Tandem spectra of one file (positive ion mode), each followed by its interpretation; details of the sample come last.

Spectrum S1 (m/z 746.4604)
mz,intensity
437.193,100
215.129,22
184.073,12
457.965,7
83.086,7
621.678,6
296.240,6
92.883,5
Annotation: No annotation. RT 581 s.

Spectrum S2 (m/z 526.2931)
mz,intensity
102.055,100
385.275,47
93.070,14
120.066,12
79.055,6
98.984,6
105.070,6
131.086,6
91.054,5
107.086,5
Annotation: Level 3: LPE 22:6 | C27H44NO7P | [M+H]+. The chain is known only by its carbons and double bonds. RT 599 s.
Fragment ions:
79.055 C6H7+
91.054 C7H7+
93.070 C7H9+
98.984 H4O4P+
102.055 C4H8NO2+
105.070 C8H9+
107.086 C8H11+
120.066 C4H10NO3+
131.086 C10H11+
385.275 C25H37O3+ (loss of C2H8NO4P)

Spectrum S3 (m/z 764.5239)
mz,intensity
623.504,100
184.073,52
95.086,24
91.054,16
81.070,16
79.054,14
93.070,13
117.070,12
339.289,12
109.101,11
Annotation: Composition C43H75NO8P+; not identified further. (p = 1.00). RT 609 s.
Fragment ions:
79.054 C6H7+
81.070 C6H9+
91.054 C7H7+
93.070 C7H9+
95.086 C7H11+
109.101 C8H13+
117.070 C9H9+
184.073 C5H15NO4P+
339.289 C21H39O3+
623.504 C41H67O4+ (loss of C2H8NO4P)

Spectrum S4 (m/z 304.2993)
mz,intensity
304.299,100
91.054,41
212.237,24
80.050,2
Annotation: Composition C21H38N+; not identified further. (p = 1.00). RT 610 s.
Fragment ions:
80.050 C5H6N+
91.054 C7H7+
212.237 C14H30N+ (loss of C7H8)
304.299 C21H38N+ precursor

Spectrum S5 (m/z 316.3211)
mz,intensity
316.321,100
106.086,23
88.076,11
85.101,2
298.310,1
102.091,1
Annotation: Composition C19H42NO2+; not identified further. (p = 1.00). RT 591 s.
Fragment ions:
85.101 C6H13+
316.321 C19H42NO2+ precursor

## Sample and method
Source given for the study: environmental samples
Mass spectrometer: Q Exactive
Study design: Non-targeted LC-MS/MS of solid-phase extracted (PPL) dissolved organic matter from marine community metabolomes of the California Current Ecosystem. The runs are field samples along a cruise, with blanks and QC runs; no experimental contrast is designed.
Material: seawater dissolved organic matter
Extract: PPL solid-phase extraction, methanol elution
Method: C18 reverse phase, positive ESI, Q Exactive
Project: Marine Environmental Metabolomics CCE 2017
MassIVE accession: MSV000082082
